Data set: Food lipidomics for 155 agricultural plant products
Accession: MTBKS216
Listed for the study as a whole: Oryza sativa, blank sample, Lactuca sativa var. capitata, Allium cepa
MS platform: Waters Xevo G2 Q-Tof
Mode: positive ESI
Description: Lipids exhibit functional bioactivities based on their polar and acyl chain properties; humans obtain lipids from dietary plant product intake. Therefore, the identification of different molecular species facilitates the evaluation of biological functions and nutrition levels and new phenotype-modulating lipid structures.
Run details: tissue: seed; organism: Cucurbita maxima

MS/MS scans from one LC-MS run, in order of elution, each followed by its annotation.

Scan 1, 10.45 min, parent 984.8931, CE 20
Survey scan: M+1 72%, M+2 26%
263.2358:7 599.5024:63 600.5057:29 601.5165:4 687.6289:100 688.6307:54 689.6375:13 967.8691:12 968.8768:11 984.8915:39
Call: Level 3: TG 60:4 | C63H114O6 | [M+NH4]+.
Peak formulas, by exact mass: 984.8915 C63H118NO6+ (precursor) | 968.8768 C63H116O6+• | 967.8691 C63H115O6+ (loss of NH3) | 687.6289 C45H83O4+ | 601.5165 C39H69O4+ | 599.5024 C39H67O4+ | 263.2358 C18H31O+

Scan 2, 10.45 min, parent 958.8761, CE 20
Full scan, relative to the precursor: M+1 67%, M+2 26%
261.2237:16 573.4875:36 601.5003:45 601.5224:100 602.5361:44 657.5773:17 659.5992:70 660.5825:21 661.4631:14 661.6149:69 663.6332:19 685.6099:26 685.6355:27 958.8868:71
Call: Ion formula C61H116NO6+; adduct and structure open.
Peak formulas, by exact mass: 958.8868 C61H116NO6+ (precursor) | 685.6355 C42H85O6+ | 685.6099 C45H81O4+ | 663.6332 C43H83O4+ | 661.6149 C43H81O4+ | 659.5992 C43H79O4+ | 657.5773 C43H77O4+ | 602.5361 C35H72NO6+ | 601.5224 C39H69O4+ | 573.4875 C37H65O4+

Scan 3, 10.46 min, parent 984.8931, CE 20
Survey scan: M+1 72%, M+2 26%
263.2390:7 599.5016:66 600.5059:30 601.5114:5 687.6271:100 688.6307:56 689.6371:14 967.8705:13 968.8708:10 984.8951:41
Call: Level 3: TG 60:4 | C63H114O6 | [M+NH4]+.
Peak formulas, by exact mass: 984.8951 C63H118NO6+ (precursor) | 968.8708 C62H114NO6+ (loss of CH4) | 967.8705 C63H115O6+ (loss of NH3) | 687.6271 C45H83O4+ | 599.5016 C39H67O4+ | 263.2390 C18H31O+

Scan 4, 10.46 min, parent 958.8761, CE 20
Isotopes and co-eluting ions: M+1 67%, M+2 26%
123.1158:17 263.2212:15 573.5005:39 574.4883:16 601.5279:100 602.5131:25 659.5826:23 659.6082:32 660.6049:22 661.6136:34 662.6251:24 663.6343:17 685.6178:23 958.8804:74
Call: Ion formula C61H116NO6+; adduct and structure open.
Peak formulas, by exact mass: 958.8804 C61H116NO6+ (precursor) | 685.6178 C45H81O4+ | 661.6136 C43H81O4+ | 660.6049 C43H80O4+• | 659.5826 C42H77NO4+• | 602.5131 C38H68NO4+ | 263.2212 C14H31O4+ | 123.1158 C9H15+

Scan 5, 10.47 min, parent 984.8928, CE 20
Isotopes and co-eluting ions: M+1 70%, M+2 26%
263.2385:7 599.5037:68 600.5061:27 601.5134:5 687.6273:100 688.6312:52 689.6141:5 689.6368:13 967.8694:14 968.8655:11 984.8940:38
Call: [M+NH4]+ of TG 60:4, C63H114O6 (rule-based lipid annotation).
Peak formulas, by exact mass: 984.8940 C63H118NO6+ (precursor) | 968.8655 C62H114NO6+ (loss of CH4) | 967.8694 C63H115O6+ (loss of NH3) | 688.6312 C45H84O4+• | 687.6273 C45H83O4+ | 599.5037 C39H67O4+ | 263.2385 C18H31O+

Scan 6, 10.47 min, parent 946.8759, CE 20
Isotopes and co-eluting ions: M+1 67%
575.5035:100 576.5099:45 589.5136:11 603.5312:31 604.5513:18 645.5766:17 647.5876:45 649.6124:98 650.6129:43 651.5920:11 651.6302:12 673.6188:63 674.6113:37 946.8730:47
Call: Ion formula C60H116NO6+; adduct and structure open.
Peak formulas, by exact mass: 946.8730 C60H116NO6+ (precursor) | 674.6113 C43H80NO4+ | 651.6302 C42H83O4+ | 651.5920 C41H79O5+ | 649.6124 C42H81O4+ | 647.5876 C41H77NO4+• | 604.5513 C35H74NO6+ | 603.5312 C39H71O4+ | 576.5099 C37H68O4+• | 575.5035 C37H67O4+

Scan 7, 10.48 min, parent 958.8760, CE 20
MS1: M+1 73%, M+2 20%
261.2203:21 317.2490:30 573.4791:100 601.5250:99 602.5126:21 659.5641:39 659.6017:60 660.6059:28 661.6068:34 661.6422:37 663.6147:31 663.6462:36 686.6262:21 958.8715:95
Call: Ion formula C61H116NO6+; adduct and structure open.
Peak formulas, by exact mass: 958.8715 C61H116NO6+ (precursor) | 686.6262 C41H84NO6+ | 659.6017 C43H79O4+ | 659.5641 C42H75O5+ | 602.5126 C38H68NO4+ | 573.4791 C36H63NO4+• | 317.2490 C21H33O2+ | 261.2203 C18H29O+

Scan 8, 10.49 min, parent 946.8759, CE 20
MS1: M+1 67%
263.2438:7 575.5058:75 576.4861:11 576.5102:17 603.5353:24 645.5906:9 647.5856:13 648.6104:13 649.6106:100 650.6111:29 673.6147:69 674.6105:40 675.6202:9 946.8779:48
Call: Ion formula C60H116NO6+; adduct and structure open.
Peak formulas, by exact mass: 946.8779 C60H116NO6+ (precursor) | 674.6105 C43H80NO4+ | 673.6147 C44H81O4+ | 649.6106 C42H81O4+ | 647.5856 C41H77NO4+• | 603.5353 C39H71O4+ | 575.5058 C37H67O4+

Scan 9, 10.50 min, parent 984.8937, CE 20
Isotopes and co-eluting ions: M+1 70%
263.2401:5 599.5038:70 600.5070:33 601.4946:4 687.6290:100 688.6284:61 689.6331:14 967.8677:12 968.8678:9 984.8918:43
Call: Ion formula C63H118NO6+; adduct and structure open.
Peak formulas, by exact mass: 984.8918 C63H118NO6+ (precursor) | 968.8678 C62H114NO6+ (loss of CH4) | 967.8677 C63H115O6+ (loss of NH3) | 688.6284 C44H82NO4+ | 687.6290 C45H83O4+ | 599.5038 C39H67O4+

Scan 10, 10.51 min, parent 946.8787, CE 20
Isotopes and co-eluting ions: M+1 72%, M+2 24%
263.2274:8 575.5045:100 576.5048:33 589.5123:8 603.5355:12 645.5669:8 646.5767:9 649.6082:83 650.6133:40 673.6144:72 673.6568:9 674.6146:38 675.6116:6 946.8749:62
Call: [M+NH4]+ of TG 57:2, C60H112O6 (rule-based lipid annotation). Only the total of carbons and double bonds is known.
Peak formulas, by exact mass: 946.8749 C60H116NO6+ (precursor) | 673.6144 C44H81O4+ | 649.6082 C42H81O4+ | 646.5767 C41H76NO4+ | 603.5355 C39H71O4+ | 575.5045 C37H67O4+

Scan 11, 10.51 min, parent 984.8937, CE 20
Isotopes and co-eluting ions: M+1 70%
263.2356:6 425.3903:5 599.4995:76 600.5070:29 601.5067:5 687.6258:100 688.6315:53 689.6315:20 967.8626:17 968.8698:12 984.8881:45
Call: [M+NH4]+ of TG 60:4, C63H114O6 (rule-based lipid annotation).
Peak formulas, by exact mass: 984.8881 C63H118NO6+ (precursor) | 968.8698 C62H114NO6+ (loss of CH4) | 967.8626 C63H115O6+ (loss of NH3) | 688.6315 C45H84O4+• | 687.6258 C45H83O4+ | 600.5070 C39H68O4+• | 599.4995 C39H67O4+ | 263.2356 C18H31O+

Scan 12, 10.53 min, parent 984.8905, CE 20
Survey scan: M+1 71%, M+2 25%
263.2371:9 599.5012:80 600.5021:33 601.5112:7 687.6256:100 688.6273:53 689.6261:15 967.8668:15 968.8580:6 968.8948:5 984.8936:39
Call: Ion formula C63H118NO6+; adduct and structure open. Likely class: Glycerolipids.
Peak formulas, by exact mass: 984.8936 C63H118NO6+ (precursor) | 968.8580 C62H114NO6+ (loss of CH4) | 967.8668 C63H115O6+ (loss of NH3) | 688.6273 C44H82NO4+ | 687.6256 C45H83O4+ | 599.5012 C39H67O4+ | 263.2371 C18H31O+

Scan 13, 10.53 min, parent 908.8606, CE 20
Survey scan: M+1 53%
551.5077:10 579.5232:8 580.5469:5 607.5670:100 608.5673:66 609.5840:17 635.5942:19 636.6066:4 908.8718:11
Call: Lipid: TG 54:0 (C57H110O6, [M+NH4]+).
Peak formulas, by exact mass: 908.8718 C57H114NO6+ (precursor) | 635.5942 C41H79O4+ | 609.5840 C39H77O4+ | 607.5670 C39H75O4+ | 551.5077 C35H67O4+

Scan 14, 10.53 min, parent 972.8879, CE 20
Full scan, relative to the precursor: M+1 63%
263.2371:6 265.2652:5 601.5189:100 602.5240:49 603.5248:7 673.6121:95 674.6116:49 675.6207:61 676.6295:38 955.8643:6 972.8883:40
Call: Ion formula C62H118NO6+; adduct and structure open.
Peak formulas, by exact mass: 972.8883 C62H118NO6+ (precursor) | 955.8643 C62H115O6+ (loss of NH3) | 675.6207 C43H81NO4+• | 674.6116 C43H80NO4+ | 673.6121 C44H81O4+ | 601.5189 C39H69O4+ | 263.2371 C18H31O+

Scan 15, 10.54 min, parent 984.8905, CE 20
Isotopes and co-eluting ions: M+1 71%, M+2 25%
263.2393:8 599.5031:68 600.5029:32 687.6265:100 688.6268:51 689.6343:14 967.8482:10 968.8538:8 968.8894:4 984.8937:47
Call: Ion formula C63H118NO6+; adduct and structure open.
Peak formulas, by exact mass: 984.8937 C63H118NO6+ (precursor) | 689.6343 C44H83NO4+• | 688.6268 C44H82NO4+ | 687.6265 C45H83O4+ | 600.5029 C38H66NO4+ | 599.5031 C39H67O4+

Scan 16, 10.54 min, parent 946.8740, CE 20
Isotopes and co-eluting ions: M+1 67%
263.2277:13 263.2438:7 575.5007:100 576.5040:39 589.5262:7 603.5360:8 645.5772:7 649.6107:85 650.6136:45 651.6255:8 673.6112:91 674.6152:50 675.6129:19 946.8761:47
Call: triacylglycerol; TG 57:2; C60H112O6; [M+NH4]+. Sum composition; the individual chains are not resolved.
Peak formulas, by exact mass: 946.8761 C60H116NO6+ (precursor) | 675.6129 C43H81NO4+• | 673.6112 C44H81O4+ | 651.6255 C42H83O4+ | 649.6107 C42H81O4+ | 645.5772 C42H77O4+ | 603.5360 C39H71O4+ | 575.5007 C37H67O4+

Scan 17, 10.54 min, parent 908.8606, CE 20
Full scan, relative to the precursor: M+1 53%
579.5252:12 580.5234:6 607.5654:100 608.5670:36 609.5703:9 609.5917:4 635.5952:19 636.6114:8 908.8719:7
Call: triacylglycerol; TG 54:0; C57H110O6; [M+NH4]+. Sum composition; the individual chains are not resolved.
Peak formulas, by exact mass: 908.8719 C57H114NO6+ (precursor) | 635.5952 C41H79O4+ | 607.5654 C39H75O4+

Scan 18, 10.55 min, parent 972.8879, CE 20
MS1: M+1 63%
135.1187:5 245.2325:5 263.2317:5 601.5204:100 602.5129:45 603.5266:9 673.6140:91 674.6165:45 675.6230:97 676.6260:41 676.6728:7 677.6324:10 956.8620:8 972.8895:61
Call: Ion formula C62H118NO6+; adduct and structure open.
Peak formulas, by exact mass: 972.8895 C62H118NO6+ (precursor) | 956.8620 C61H114NO6+ (loss of CH4) | 673.6140 C44H81O4+ | 602.5129 C38H68NO4+ | 601.5204 C39H69O4+

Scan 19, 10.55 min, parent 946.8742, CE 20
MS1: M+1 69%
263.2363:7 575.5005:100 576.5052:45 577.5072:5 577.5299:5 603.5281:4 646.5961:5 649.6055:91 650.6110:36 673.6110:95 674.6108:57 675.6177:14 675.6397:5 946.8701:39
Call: Ion formula C60H116NO6+; adduct and structure open.
Peak formulas, by exact mass: 946.8701 C60H116NO6+ (precursor) | 674.6108 C43H80NO4+ | 673.6110 C44H81O4+ | 646.5961 C38H80NO6+ | 575.5005 C37H67O4+ | 263.2363 C18H31O+

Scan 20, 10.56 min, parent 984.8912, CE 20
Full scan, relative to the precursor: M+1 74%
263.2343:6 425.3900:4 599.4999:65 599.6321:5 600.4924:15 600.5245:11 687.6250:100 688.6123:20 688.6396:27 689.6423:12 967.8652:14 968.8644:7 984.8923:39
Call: Lipid: TG 60:4 (C63H114O6, [M+NH4]+). Only the total of carbons and double bonds is known.
Peak formulas, by exact mass: 984.8923 C63H118NO6+ (precursor) | 968.8644 C62H114NO6+ (loss of CH4) | 967.8652 C63H115O6+ (loss of NH3) | 688.6396 C45H84O4+• | 687.6250 C45H83O4+ | 600.5245 C35H70NO6+ | 599.4999 C39H67O4+

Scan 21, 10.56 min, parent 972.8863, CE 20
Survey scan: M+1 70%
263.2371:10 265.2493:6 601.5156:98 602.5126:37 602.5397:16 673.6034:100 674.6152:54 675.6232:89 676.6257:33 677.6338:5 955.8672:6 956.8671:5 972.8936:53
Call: Ion formula C62H118NO6+; adduct and structure open.
Peak formulas, by exact mass: 972.8936 C62H118NO6+ (precursor) | 956.8671 C61H114NO6+ (loss of CH4) | 955.8672 C62H115O6+ (loss of NH3) | 673.6034 C43H79NO4+• | 602.5397 C35H72NO6+ | 602.5126 C38H68NO4+ | 601.5156 C39H69O4+ | 263.2371 C18H31O+

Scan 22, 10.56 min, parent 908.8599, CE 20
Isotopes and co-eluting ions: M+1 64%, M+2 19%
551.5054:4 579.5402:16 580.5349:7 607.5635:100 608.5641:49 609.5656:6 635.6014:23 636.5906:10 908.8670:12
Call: Ion formula C57H114NO6+; adduct and structure open. Likely class: Glycerolipids.
Peak formulas, by exact mass: 908.8670 C57H114NO6+ (precursor) | 636.5906 C40H78NO4+ | 635.6014 C41H79O4+ | 607.5635 C39H75O4+ | 551.5054 C35H67O4+

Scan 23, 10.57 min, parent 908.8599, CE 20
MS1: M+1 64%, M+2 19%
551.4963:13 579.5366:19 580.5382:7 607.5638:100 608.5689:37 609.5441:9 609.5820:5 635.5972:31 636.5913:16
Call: Level 3: TG 54:0 | C57H110O6 | [M+NH4]+.
Peak formulas, by exact mass: 636.5913 C40H78NO4+ | 635.5972 C41H79O4+ | 609.5820 C39H77O4+ | 609.5441 C38H73O5+ | 607.5638 C39H75O4+ | 579.5366 C37H71O4+

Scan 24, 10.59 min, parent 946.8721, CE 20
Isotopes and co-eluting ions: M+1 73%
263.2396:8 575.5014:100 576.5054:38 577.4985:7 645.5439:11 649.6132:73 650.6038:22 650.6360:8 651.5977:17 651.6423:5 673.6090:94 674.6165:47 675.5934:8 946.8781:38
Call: Ion formula C60H116NO6+; adduct and structure open.
Peak formulas, by exact mass: 946.8781 C60H116NO6+ (precursor) | 675.5934 C43H79O5+ | 674.6165 C44H82O4+• | 673.6090 C44H81O4+ | 650.6038 C41H80NO4+ | 649.6132 C42H81O4+ | 575.5014 C37H67O4+

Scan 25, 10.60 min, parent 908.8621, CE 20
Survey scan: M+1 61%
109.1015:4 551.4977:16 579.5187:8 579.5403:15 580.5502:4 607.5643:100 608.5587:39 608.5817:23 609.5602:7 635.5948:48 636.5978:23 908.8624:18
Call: Ion formula C57H114NO6+; adduct and structure open.
Peak formulas, by exact mass: 908.8624 C57H114NO6+ (precursor) | 635.5948 C41H79O4+ | 608.5587 C38H74NO4+ | 607.5643 C39H75O4+ | 109.1015 C8H13+

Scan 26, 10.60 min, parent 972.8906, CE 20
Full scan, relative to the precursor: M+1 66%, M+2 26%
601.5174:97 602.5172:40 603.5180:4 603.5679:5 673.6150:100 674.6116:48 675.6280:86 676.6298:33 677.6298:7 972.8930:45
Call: Ion formula C62H118NO6+; adduct and structure open.
Peak formulas, by exact mass: 972.8930 C62H118NO6+ (precursor) | 675.6280 C44H83O4+ | 674.6116 C43H80NO4+ | 673.6150 C44H81O4+ | 603.5679 C40H75O3+ | 602.5172 C38H68NO4+ | 601.5174 C39H69O4+

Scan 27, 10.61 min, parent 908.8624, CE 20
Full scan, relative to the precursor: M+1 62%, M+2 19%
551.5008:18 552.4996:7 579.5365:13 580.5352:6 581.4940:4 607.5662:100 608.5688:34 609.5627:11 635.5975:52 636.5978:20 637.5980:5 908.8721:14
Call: triacylglycerol; TG 54:0; C57H110O6; [M+NH4]+.
Peak formulas, by exact mass: 908.8721 C57H114NO6+ (precursor) | 635.5975 C41H79O4+ | 607.5662 C39H75O4+ | 579.5365 C37H71O4+ | 552.4996 C34H66NO4+ | 551.5008 C35H67O4+

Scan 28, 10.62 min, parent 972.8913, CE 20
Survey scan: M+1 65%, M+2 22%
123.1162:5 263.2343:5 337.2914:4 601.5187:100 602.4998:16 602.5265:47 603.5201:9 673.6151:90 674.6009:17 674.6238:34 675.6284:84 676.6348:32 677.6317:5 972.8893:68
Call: [M+NH4]+ of TG 59:3, C62H114O6 (rule-based lipid annotation).
Peak formulas, by exact mass: 972.8893 C62H118NO6+ (precursor) | 675.6284 C44H83O4+ | 674.6238 C44H82O4+• | 673.6151 C44H81O4+ | 602.5265 C39H70O4+• | 601.5187 C39H69O4+ | 337.2914 C25H37+ | 123.1162 C9H15+

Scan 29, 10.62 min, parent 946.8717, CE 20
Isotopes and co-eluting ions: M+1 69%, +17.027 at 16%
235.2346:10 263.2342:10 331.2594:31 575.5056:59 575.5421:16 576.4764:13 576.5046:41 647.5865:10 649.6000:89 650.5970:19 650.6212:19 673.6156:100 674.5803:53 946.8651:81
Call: Unknown.

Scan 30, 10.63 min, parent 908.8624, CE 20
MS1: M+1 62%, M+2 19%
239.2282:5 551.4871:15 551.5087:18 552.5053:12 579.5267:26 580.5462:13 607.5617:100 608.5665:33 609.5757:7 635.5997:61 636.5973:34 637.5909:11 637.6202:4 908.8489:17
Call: Ion formula C57H114NO6+; adduct and structure open.
Peak formulas, by exact mass: 636.5973 C40H78NO4+ | 635.5997 C41H79O4+ | 607.5617 C39H75O4+

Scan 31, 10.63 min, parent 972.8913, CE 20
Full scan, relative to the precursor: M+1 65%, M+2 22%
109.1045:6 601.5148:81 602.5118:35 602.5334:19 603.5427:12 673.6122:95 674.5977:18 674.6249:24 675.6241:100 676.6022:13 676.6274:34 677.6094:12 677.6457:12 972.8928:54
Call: Ion formula C62H118NO6+; adduct and structure open.
Peak formulas, by exact mass: 972.8928 C62H118NO6+ (precursor) | 677.6457 C44H85O4+ | 677.6094 C43H81O5+ | 676.6022 C43H80O5+• | 675.6241 C44H83O4+ | 674.6249 C40H84NO6+ | 673.6122 C44H81O4+ | 602.5334 C35H72NO6+ | 602.5118 C38H68NO4+ | 601.5148 C39H69O4+

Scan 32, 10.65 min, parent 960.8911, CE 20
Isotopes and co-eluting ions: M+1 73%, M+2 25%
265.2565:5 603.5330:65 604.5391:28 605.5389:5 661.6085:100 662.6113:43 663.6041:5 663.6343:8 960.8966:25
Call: Ion formula C61H118NO6+; adduct and structure open. Likely class: Glycerolipids.
Peak formulas, by exact mass: 960.8966 C61H118NO6+ (precursor) | 661.6085 C43H81O4+ | 603.5330 C39H71O4+

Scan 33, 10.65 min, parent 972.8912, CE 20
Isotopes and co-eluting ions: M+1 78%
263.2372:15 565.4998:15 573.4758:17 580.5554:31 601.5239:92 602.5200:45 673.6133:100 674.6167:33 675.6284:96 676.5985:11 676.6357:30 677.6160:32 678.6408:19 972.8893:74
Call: Ion formula C62H118NO6+; adduct and structure open.
Peak formulas, by exact mass: 972.8893 C62H118NO6+ (precursor) | 678.6408 C43H84NO4+ | 676.5985 C43H80O5+• | 675.6284 C44H83O4+ | 673.6133 C44H81O4+ | 580.5554 C41H72O+• | 573.4758 C36H63NO4+• | 263.2372 C18H31O+
